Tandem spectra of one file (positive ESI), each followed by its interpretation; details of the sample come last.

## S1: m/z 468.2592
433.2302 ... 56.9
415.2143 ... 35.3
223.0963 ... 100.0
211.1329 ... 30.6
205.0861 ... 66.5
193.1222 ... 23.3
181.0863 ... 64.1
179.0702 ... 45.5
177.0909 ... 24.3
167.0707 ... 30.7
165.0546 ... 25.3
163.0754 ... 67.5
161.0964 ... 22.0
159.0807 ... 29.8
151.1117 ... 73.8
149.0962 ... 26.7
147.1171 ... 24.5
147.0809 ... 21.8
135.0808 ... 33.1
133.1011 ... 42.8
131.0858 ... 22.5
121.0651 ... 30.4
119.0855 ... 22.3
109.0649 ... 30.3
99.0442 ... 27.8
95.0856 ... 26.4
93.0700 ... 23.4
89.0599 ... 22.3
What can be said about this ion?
Ion C24H38NO8+, likely [M+NH4]+ of C24H34O8; structure open. Eluted at 7.8 min.
Fragment ions: 223.0963 C12H15O4+; 211.1329 C12H19O3+; 205.0861 C12H13O3+; 193.1222 C12H17O2+; 181.0863 C10H13O3+; 179.0702 C10H11O3+; 177.0909 C11H13O2+; 167.0707 C9H11O3+; 165.0546 C9H9O3+; 163.0754 C10H11O2+; 161.0964 C11H13O+; 159.0807 C11H11O+; 151.1117 C10H15O+; 149.0962 C10H13O+; 147.1171 C11H15+; 147.0809 C10H11O+; 135.0808 C9H11O+; 133.1011 C10H13+; 131.0858 C10H11+; 121.0651 C8H9O+; 119.0855 C9H11+; 109.0649 C7H9O+; 99.0442 C5H7O2+; 95.0856 C7H11+; 93.0700 C7H9+; 89.0599 C4H9O2+

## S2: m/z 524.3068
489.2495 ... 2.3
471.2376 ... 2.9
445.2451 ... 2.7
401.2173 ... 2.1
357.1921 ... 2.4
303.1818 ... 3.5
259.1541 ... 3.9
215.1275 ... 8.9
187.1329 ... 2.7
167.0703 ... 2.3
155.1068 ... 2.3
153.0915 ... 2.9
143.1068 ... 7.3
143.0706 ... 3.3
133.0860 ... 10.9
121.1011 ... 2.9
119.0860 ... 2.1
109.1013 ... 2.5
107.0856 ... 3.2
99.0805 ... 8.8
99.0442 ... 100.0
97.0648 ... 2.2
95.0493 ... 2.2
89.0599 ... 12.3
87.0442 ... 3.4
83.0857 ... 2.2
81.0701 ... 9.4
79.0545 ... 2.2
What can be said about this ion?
Ion C24H46NO11+, likely [M+NH4]+ of C24H42O11; structure open. Eluted at 8.1 min.
Fragment ions: 215.1275 C11H19O4+; 143.1068 C8H15O2+; 133.0860 C6H13O3+; 99.0805 C6H11O+; 99.0442 C5H7O2+; 89.0599 C4H9O2+; 81.0701 C6H9+

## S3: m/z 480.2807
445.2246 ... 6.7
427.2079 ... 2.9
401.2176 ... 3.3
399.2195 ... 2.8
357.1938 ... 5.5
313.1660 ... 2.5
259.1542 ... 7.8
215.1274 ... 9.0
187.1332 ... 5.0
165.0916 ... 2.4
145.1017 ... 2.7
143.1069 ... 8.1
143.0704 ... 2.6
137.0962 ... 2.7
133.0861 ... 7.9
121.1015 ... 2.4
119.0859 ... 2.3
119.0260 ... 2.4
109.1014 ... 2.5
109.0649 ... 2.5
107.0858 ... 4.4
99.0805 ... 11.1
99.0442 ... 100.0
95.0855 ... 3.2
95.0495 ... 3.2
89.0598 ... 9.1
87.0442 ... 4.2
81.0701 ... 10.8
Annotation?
Ion C22H42NO10+, likely [M+NH4]+ of C22H38O10; structure open. Eluted at 8.1 min.
Fragment ions: 259.1542 C13H23O5+; 215.1274 C11H19O4+; 187.1332 C10H19O3+; 143.1069 C8H15O2+; 133.0861 C6H13O3+; 107.0858 C8H11+; 99.0805 C6H11O+; 99.0442 C5H7O2+; 89.0598 C4H9O2+; 87.0442 C4H7O2+; 81.0701 C6H9+

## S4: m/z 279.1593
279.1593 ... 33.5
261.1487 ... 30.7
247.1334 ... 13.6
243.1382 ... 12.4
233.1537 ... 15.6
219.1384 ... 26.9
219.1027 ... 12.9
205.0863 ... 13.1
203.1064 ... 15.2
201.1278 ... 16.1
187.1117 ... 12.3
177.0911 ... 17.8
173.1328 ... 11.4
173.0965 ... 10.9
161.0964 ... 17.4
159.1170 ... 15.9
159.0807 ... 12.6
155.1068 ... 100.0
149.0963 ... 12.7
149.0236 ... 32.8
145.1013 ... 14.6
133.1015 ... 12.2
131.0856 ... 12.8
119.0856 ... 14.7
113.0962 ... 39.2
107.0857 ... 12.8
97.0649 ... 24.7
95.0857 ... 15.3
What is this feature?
Ion C16H23O4+, likely [M+H]+ of C16H22O4; structure open. Eluted at 8.1 min.
Fragment ions: 279.1593 C16H23O4+ (precursor); 261.1487 C16H21O3+ (H2O lost); 247.1334 C15H19O3+ (CH4O lost); 243.1382 C16H19O2+ (2 H2O lost); 233.1537 C15H21O2+ (CH2O2 lost); 219.1384 C14H19O2+ (C2H4O2 lost); 219.1027 C13H15O3+ (C3H8O lost); 205.0863 C12H13O3+ (C4H10O lost); 203.1064 C13H15O2+ (C3H8O2 lost); 201.1278 C14H17O+ (C2H6O3 lost); 187.1117 C13H15O+ (C3H8O3 lost); 177.0911 C11H13O2+; 173.1328 C13H17+; 173.0965 C12H13O+; 161.0964 C11H13O+; 159.1170 C12H15+; 159.0807 C11H11O+; 155.1068 C9H15O2+; 149.0963 C10H13O+; 149.0236 C8H5O3+; 145.1013 C11H13+; 133.1015 C10H13+; 131.0856 C10H11+; 119.0856 C9H11+; 113.0962 C7H13O+; 107.0857 C8H11+; 97.0649 C6H9O+; 95.0857 C7H11+

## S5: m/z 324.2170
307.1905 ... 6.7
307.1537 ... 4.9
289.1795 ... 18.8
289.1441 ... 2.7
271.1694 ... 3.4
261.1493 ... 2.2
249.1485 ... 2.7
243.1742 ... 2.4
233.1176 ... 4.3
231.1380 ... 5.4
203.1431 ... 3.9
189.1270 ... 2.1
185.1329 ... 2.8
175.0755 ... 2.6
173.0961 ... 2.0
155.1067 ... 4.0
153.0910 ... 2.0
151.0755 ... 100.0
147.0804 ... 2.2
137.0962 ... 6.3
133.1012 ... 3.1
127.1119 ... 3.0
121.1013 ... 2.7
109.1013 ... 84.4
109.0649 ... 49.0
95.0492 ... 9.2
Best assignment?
The ion is C18H30NO4+. Eluted at 7.7 min.
Fragment ions: 307.1905 C18H27O4+ (NH3 lost); 289.1795 C18H25O3+ (H2O + NH3 lost); 231.1380 C15H19O2+ (C3H11NO2 lost); 151.0755 C9H11O2+; 137.0962 C9H13O+; 109.1013 C8H13+; 109.0649 C7H9O+; 95.0492 C6H7O+

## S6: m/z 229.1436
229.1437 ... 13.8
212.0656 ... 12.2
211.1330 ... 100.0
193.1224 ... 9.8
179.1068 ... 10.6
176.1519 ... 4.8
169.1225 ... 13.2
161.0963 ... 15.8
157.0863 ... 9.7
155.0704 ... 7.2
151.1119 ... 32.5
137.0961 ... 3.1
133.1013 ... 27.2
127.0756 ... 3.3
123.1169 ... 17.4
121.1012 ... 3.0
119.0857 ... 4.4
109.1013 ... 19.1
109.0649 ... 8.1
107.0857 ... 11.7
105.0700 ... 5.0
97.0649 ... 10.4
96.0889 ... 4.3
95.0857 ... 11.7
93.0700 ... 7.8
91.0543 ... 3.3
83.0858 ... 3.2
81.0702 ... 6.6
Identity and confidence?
Ion C12H21O4+, likely [M+H]+ of C12H20O4; structure open. Eluted at 7.9 min.
Fragment ions: 229.1437 C12H21O4+ (precursor); 211.1330 C12H19O3+ (H2O lost); 193.1224 C12H17O2+ (2 H2O lost); 179.1068 C11H15O2+ (CH6O2 lost); 169.1225 C10H17O2+ (C2H4O2 lost); 161.0963 C11H13O+ (CH8O3 lost); 157.0863 C8H13O3+ (C4H8O lost); 155.0704 C8H11O3+ (C4H10O lost); 151.1119 C10H15O+ (C2H6O3 lost); 133.1013 C10H13+ (C2H8O4 lost); 123.1169 C9H15+; 119.0857 C9H11+; 109.1013 C8H13+; 109.0649 C7H9O+; 107.0857 C8H11+; 105.0700 C8H9+; 97.0649 C6H9O+; 95.0857 C7H11+; 93.0700 C7H9+; 81.0702 C6H9+

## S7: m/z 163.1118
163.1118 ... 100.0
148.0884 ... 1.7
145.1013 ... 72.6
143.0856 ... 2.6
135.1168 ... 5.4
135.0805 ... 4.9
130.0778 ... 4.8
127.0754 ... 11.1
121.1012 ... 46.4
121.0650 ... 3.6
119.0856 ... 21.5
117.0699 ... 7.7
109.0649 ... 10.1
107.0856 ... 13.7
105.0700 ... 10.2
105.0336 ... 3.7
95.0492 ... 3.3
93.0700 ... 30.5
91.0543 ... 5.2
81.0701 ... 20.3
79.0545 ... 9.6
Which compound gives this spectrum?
The ion is C11H15O+. Eluted at 7.7 min.
Fragment ions: 163.1118 C11H15O+ (precursor); 145.1013 C11H13+ (H2O lost); 135.1168 C10H15+ (CO lost); 135.0805 C9H11O+ (C2H4 lost); 121.1012 C9H13+ (C2H2O lost); 121.0650 C8H9O+ (C3H6 lost); 119.0856 C9H11+ (C2H4O lost); 117.0699 C9H9+ (C2H6O lost); 109.0649 C7H9O+ (C4H6 lost); 107.0856 C8H11+ (C3H4O lost); 105.0700 C8H9+ (C3H6O lost); 105.0336 C7H5O+ (C4H10 lost); 95.0492 C6H7O+ (C5H8 lost); 93.0700 C7H9+ (C4H6O lost); 91.0543 C7H7+ (C4H8O lost); 81.0701 C6H9+ (C5H6O lost); 79.0545 C6H7+ (C5H8O lost)

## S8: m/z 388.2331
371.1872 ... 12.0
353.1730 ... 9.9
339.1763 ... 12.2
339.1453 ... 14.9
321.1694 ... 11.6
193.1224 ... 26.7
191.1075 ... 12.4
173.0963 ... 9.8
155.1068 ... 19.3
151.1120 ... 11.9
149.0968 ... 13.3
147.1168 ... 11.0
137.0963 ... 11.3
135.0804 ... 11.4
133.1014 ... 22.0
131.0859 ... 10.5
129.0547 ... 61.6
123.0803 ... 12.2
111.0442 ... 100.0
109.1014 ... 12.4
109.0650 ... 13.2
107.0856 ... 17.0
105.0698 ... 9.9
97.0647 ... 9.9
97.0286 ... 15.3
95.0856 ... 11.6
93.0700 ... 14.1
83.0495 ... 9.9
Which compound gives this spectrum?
Ion C19H34NO7+, likely [M+NH4]+ of C19H30O7; structure open. Eluted at 8.0 min.
Fragment ions: 321.1694 C18H25O5+ (CH9NO2 lost); 193.1224 C12H17O2+; 191.1075 C12H15O2+; 173.0963 C12H13O+; 155.1068 C9H15O2+; 151.1120 C10H15O+; 149.0968 C10H13O+; 147.1168 C11H15+; 137.0963 C9H13O+; 135.0804 C9H11O+; 133.1014 C10H13+; 131.0859 C10H11+; 129.0547 C6H9O3+; 123.0803 C8H11O+; 111.0442 C6H7O2+; 109.1014 C8H13+; 109.0650 C7H9O+; 107.0856 C8H11+; 105.0698 C8H9+; 97.0647 C6H9O+; 97.0286 C5H5O2+; 95.0856 C7H11+; 93.0700 C7H9+; 83.0495 C5H7O+

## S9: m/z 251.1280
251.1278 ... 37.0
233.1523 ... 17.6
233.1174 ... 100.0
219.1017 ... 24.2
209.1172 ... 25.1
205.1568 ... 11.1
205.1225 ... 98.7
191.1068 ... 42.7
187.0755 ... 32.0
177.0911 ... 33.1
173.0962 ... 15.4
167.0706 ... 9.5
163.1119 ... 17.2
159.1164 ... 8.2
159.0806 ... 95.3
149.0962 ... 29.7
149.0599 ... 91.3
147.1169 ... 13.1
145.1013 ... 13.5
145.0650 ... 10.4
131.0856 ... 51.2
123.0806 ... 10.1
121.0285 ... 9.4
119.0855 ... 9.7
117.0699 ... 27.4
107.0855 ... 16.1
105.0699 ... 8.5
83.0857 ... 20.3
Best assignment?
The ion is C14H19O4+. May be an in-source fragment. Eluted at 7.9 min.
Fragment ions: 251.1278 C14H19O4+ (precursor); 233.1174 C14H17O3+ (H2O lost); 219.1017 C13H15O3+ (CH4O lost); 209.1172 C12H17O3+ (C2H2O lost); 205.1225 C13H17O2+ (CH2O2 lost); 191.1068 C12H15O2+ (C2H4O2 lost); 187.0755 C12H11O2+ (C2H8O2 lost); 177.0911 C11H13O2+ (C3H6O2 lost); 173.0962 C12H13O+ (C2H6O3 lost); 167.0706 C9H11O3+ (C5H8O lost); 163.1119 C11H15O+ (C3H4O3 lost); 159.1164 C12H15+ (C2H4O4 lost); 159.0806 C11H11O+ (C3H8O3 lost); 149.0962 C10H13O+; 149.0599 C9H9O2+; 147.1169 C11H15+; 145.1013 C11H13+; 145.0650 C10H9O+; 131.0856 C10H11+; 123.0806 C8H11O+; 121.0285 C7H5O2+; 119.0855 C9H11+; 117.0699 C9H9+; 107.0855 C8H11+; 105.0699 C8H9+; 83.0857 C6H11+

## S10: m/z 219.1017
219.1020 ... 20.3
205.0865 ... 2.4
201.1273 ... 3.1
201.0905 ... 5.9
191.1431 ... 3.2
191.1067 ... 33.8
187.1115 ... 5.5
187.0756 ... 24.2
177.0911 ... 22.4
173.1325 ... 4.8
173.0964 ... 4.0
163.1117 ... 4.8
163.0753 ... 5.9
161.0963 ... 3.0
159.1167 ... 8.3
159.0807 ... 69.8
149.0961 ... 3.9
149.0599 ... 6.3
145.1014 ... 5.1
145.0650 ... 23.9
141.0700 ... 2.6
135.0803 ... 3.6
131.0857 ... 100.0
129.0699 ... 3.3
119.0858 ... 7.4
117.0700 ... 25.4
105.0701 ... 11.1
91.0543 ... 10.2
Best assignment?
The ion is C13H15O3+. Eluted at 7.9 min.
Fragment ions: 219.1020 C13H15O3+ (precursor); 201.0905 C13H13O2+ (H2O lost); 191.1067 C12H15O2+ (CO lost); 187.0756 C12H11O2+ (CH4O lost); 177.0911 C11H13O2+ (C2H2O lost); 163.1117 C11H15O+ (C2O2 lost); 163.0753 C10H11O2+ (C3H4O lost); 159.0807 C11H11O+ (C2H4O2 lost); 149.0599 C9H9O2+ (C4H6O lost); 145.1014 C11H13+ (C2H2O3 lost); 145.0650 C10H9O+ (C3H6O2 lost); 131.0857 C10H11+ (C3H4O3 lost); 119.0858 C9H11+; 117.0700 C9H9+; 105.0701 C8H9+; 91.0543 C7H7+

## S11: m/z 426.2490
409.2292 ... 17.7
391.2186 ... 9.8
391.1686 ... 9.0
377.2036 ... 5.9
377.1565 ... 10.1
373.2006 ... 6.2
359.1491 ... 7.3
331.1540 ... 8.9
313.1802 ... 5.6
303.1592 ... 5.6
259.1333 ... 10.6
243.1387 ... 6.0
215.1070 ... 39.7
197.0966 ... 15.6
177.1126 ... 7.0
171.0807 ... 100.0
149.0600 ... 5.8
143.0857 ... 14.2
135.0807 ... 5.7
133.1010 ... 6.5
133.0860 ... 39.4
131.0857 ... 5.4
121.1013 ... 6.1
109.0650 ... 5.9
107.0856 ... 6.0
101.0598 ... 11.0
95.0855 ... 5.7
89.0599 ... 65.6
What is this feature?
Ion C22H36NO7+, likely [M+NH4]+ of C22H32O7; structure open. Class: Naphthalenes. Eluted at 8.1 min.
Fragment ions: 373.2006 C22H29O5+ (2 H2O + NH3 lost); 331.1540 C19H23O5+ (C3H13NO2 lost); 313.1802 C20H25O3+; 215.1070 C14H15O2+; 197.0966 C14H13O+; 177.1126 C8H17O4+; 171.0807 C12H11O+; 149.0600 C9H9O2+; 143.0857 C11H11+; 135.0807 C9H11O+; 133.1010 C10H13+; 133.0860 C6H13O3+; 131.0857 C10H11+; 121.1013 C9H13+; 109.0650 C7H9O+; 107.0856 C8H11+; 101.0598 C5H9O2+; 95.0855 C7H11+; 89.0599 C4H9O2+
Possible structures for C22H32O7 [M+NH4]+ (probability): OCCOCCOCCOCCOCCOCCOc1ccc2ccccc2c1: 0.19; something else: 0.81

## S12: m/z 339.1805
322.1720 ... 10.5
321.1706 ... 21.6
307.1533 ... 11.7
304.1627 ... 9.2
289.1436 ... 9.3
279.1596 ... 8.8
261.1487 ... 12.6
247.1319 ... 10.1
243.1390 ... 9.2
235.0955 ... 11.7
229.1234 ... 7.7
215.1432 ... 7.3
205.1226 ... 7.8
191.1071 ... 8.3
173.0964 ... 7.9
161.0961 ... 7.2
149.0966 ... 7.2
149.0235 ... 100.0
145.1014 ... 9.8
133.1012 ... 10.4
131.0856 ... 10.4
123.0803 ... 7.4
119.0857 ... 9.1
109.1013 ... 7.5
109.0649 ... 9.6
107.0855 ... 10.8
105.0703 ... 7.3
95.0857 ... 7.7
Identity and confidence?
Ion C18H27O6+, likely [M+H]+ of C18H26O6; structure open. Eluted at 7.9 min.
Fragment ions: 321.1706 C18H25O5+ (H2O lost); 289.1436 C17H21O4+ (CH6O2 lost); 279.1596 C16H23O4+ (C2H4O2 lost); 261.1487 C16H21O3+ (C2H6O3 lost); 243.1390 C16H19O2+ (C2H8O4 lost); 229.1234 C15H17O2+; 215.1432 C15H19O+; 205.1226 C13H17O2+; 191.1071 C12H15O2+; 173.0964 C12H13O+; 161.0961 C11H13O+; 149.0966 C10H13O+; 149.0235 C8H5O3+; 145.1014 C11H13+; 133.1012 C10H13+; 131.0856 C10H11+; 123.0803 C8H11O+; 119.0857 C9H11+; 109.1013 C8H13+; 109.0649 C7H9O+; 107.0855 C8H11+; 105.0703 C8H9+; 95.0857 C7H11+

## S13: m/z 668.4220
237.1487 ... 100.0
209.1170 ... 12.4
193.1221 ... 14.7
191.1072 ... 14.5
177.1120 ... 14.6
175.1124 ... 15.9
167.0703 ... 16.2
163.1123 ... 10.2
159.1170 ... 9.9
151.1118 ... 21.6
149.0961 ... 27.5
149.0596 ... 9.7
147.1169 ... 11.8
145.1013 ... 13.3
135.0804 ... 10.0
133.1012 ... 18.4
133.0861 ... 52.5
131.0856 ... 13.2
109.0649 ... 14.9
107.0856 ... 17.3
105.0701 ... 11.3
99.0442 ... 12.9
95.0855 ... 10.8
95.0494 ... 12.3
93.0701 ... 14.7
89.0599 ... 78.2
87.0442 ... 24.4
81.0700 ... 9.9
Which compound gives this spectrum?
Ion C32H62NO13+, likely [M+NH4]+ of C32H58O13; structure open. Eluted at 7.9 min.
Fragment ions: 237.1487 C14H21O3+; 209.1170 C12H17O3+; 193.1221 C12H17O2+; 191.1072 C12H15O2+; 177.1120 C8H17O4+; 175.1124 C12H15O+; 167.0703 C9H11O3+; 163.1123 C11H15O+; 159.1170 C12H15+; 151.1118 C10H15O+; 149.0961 C10H13O+; 149.0596 C9H9O2+; 147.1169 C11H15+; 145.1013 C11H13+; 135.0804 C9H11O+; 133.1012 C10H13+; 133.0861 C6H13O3+; 131.0856 C10H11+; 109.0649 C7H9O+; 107.0856 C8H11+; 105.0701 C8H9+; 99.0442 C5H7O2+; 95.0855 C7H11+; 95.0494 C6H7O+; 93.0701 C7H9+; 89.0599 C4H9O2+; 87.0442 C4H7O2+; 81.0700 C6H9+

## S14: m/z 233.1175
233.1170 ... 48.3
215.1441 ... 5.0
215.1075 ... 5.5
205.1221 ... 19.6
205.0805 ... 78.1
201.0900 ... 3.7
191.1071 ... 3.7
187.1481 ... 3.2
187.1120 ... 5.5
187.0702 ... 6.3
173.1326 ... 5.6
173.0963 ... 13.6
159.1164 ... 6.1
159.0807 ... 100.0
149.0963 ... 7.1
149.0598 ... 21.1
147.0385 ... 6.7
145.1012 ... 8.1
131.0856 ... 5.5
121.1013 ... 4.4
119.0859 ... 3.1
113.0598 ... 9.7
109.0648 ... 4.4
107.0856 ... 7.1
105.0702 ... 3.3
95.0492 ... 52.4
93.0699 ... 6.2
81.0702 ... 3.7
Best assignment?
The ion is C14H17O3+. Co-elutes with S9, which gives this ion as a fragment: possibly formed in the source. Eluted at 7.9 min.
Fragment ions: 233.1170 C14H17O3+ (precursor); 215.1075 C14H15O2+ (H2O lost); 205.1221 C13H17O2+ (CO lost); 187.1120 C13H15O+ (CH2O2 lost); 173.0963 C12H13O+ (C2H4O2 lost); 159.1164 C12H15+ (C2H2O3 lost); 159.0807 C11H11O+ (C3H6O2 lost); 149.0963 C10H13O+ (C4H4O2 lost); 149.0598 C9H9O2+ (C5H8O lost); 145.1012 C11H13+ (C3H4O3 lost); 131.0856 C10H11+; 121.1013 C9H13+; 113.0598 C6H9O2+; 109.0648 C7H9O+; 107.0856 C8H11+; 95.0492 C6H7O+; 93.0699 C7H9+

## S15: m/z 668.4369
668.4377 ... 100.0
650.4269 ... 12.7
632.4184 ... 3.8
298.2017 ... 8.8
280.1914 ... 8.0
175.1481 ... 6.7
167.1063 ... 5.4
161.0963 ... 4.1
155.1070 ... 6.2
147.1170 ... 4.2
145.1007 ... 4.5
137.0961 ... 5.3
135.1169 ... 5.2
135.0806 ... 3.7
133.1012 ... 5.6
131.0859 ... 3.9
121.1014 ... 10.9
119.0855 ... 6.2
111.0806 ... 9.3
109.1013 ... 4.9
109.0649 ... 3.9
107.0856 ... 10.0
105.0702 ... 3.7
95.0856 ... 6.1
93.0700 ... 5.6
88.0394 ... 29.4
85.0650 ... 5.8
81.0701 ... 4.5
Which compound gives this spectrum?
The ion is C36H62NO10+. Eluted at 7.8 min.
Fragment ions: 668.4377 C36H62NO10+ (precursor); 650.4269 C36H60NO9+ (H2O lost); 298.2017 C16H28NO4+; 280.1914 C16H26NO3+; 175.1481 C13H19+; 167.1063 C10H15O2+; 161.0963 C11H13O+; 155.1070 C9H15O2+; 147.1170 C11H15+; 145.1007 C11H13+; 137.0961 C9H13O+; 135.1169 C10H15+; 135.0806 C9H11O+; 133.1012 C10H13+; 131.0859 C10H11+; 121.1014 C9H13+; 119.0855 C9H11+; 111.0806 C7H11O+; 109.1013 C8H13+; 109.0649 C7H9O+; 107.0856 C8H11+; 105.0702 C8H9+; 95.0856 C7H11+; 93.0700 C7H9+; 88.0394 C3H6NO2+; 85.0650 C5H9O+; 81.0701 C6H9+

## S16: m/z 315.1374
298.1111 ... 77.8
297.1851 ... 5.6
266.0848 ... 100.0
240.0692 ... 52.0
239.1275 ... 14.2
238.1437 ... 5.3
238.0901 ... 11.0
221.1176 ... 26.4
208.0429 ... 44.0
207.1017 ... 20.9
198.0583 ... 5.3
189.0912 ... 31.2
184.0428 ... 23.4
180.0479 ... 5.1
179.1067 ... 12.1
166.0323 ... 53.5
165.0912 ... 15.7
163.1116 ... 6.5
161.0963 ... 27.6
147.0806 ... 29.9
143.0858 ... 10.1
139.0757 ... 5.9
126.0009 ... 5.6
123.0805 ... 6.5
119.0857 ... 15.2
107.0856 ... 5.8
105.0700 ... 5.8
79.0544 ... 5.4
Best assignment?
Best ion formula, uncertain: C14H23N2O4S+. Eluted at 8.1 min.
Fragment ions: 298.1111 C14H20NO4S+ (NH3 lost); 266.0848 C13H16NO3S+ (CH7NO lost); 240.0692 C11H14NO3S+ (C3H9NO lost); 239.1275 C13H19O4+ (CH4N2S lost); 238.1437 C13H20NO3+ (CH3NOS lost); 238.0901 C12H16NO2S+ (C2H7NO2 lost); 221.1176 C13H17O3+ (CH6N2OS lost); 207.1017 C12H15O3+; 198.0583 C9H12NO2S+; 189.0912 C12H13O2+; 184.0428 C8H10NO2S+; 180.0479 C9H10NOS+; 179.1067 C11H15O2+; 166.0323 C8H8NOS+; 165.0912 C10H13O2+; 163.1116 C11H15O+; 161.0963 C11H13O+; 147.0806 C10H11O+; 143.0858 C11H11+; 139.0757 C8H11O2+; 126.0009 C5H4NOS+; 123.0805 C8H11O+; 119.0857 C9H11+; 107.0856 C8H11+; 105.0700 C8H9+; 79.0544 C6H7+

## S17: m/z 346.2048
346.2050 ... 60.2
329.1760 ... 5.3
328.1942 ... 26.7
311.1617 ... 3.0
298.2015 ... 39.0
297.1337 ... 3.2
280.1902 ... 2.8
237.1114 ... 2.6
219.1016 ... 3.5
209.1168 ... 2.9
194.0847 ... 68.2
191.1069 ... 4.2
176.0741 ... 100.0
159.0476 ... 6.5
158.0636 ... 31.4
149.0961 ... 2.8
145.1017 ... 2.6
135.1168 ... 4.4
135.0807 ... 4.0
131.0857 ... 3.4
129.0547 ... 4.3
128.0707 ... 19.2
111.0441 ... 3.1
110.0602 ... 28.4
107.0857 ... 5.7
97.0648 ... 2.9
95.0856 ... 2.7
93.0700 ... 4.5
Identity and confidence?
Best ion formula, uncertain: C17H32NO4S+. Eluted at 8.0 min.
Fragment ions: 346.2050 C17H32NO4S+ (precursor); 328.1942 C17H30NO3S+ (H2O lost); 298.2015 C16H28NO4+ (CH4S lost); 194.0847 C7H16NO3S+; 176.0741 C7H14NO2S+; 159.0476 C7H11O2S+; 158.0636 C7H12NOS+; 135.1168 C10H15+; 129.0547 C6H9O3+; 128.0707 C6H10NO2+; 110.0602 C6H8NO+; 107.0857 C8H11+; 93.0700 C7H9+

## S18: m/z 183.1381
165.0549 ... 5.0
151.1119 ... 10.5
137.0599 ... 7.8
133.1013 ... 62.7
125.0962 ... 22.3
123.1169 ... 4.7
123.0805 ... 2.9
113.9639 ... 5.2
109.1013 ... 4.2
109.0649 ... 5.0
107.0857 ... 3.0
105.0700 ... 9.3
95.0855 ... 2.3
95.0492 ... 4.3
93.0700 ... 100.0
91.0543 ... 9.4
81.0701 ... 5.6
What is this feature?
The ion is C11H19O2+. Eluted at 7.8 min.
Fragment ions: 151.1119 C10H15O+ (CH4O lost); 133.1013 C10H13+ (CH6O2 lost); 125.0962 C8H13O+ (C3H6O lost); 123.1169 C9H15+ (C2H4O2 lost); 109.1013 C8H13+ (C3H6O2 lost); 109.0649 C7H9O+ (C4H10O lost); 105.0700 C8H9+ (C3H10O2 lost); 95.0492 C6H7O+ (C5H12O lost); 93.0700 C7H9+ (C4H10O2 lost); 91.0543 C7H7+ (C4H12O2 lost); 81.0701 C6H9+

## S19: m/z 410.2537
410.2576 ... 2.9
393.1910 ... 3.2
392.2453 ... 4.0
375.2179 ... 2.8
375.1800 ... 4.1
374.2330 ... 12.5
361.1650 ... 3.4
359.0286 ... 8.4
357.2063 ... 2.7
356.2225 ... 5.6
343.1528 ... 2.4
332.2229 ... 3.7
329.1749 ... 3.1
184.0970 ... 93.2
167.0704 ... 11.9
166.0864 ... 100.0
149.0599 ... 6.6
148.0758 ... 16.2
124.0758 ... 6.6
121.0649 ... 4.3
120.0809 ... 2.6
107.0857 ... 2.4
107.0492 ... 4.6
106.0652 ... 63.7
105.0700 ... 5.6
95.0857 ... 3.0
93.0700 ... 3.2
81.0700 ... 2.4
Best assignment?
The ion is C22H36NO6+. Eluted at 8.1 min.
Fragment ions: 410.2576 C22H36NO6+ (precursor); 374.2330 C22H32NO4+ (2 H2O lost); 356.2225 C22H30NO3+ (3 H2O lost); 184.0970 C9H14NO3+; 167.0704 C9H11O3+; 166.0864 C9H12NO2+; 149.0599 C9H9O2+; 148.0758 C9H10NO+; 124.0758 C7H10NO+; 121.0649 C8H9O+; 107.0492 C7H7O+; 106.0652 C7H8N+; 105.0700 C8H9+

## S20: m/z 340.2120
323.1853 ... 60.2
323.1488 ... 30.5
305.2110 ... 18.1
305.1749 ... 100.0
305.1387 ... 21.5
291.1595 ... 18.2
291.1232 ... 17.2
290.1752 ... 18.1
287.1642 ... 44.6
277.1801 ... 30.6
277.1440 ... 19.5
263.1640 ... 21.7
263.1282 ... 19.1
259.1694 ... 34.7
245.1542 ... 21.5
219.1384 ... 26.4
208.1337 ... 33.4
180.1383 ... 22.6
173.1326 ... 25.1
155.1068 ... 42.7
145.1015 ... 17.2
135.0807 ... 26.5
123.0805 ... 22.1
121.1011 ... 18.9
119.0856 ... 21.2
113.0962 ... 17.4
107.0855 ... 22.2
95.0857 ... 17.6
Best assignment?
The ion is C18H30NO5+. Eluted at 8.0 min.
Fragment ions: 323.1853 C18H27O5+ (NH3 lost); 305.1749 C18H25O4+ (H2O + NH3 lost); 291.1595 C17H23O4+ (CH7NO lost); 290.1752 C17H24NO3+ (CH6O2 lost); 287.1642 C18H23O3+ (2 H2O + NH3 lost); 277.1801 C17H25O3+ (CH5NO2 lost); 277.1440 C16H21O4+ (C2H9NO lost); 263.1640 C16H23O3+ (C2H7NO2 lost); 263.1282 C15H19O4+ (C3H11NO lost); 259.1694 C17H23O2+ (CH7NO3 lost); 245.1542 C16H21O2+ (C2H9NO3 lost); 219.1384 C14H19O2+; 208.1337 C12H18NO2+; 180.1383 C11H18NO+; 173.1326 C13H17+; 155.1068 C9H15O2+; 145.1015 C11H13+; 135.0807 C9H11O+; 123.0805 C8H11O+; 121.1011 C9H13+; 119.0856 C9H11+; 113.0962 C7H13O+; 107.0855 C8H11+; 95.0857 C7H11+

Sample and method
Source given for the study: Ocean Environmental Samples
Instrument: Q Exactive
Sample: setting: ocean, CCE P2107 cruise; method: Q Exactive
Study: 220420 CCEP2107JA EnvMetabOrbi
Tags: Ocean
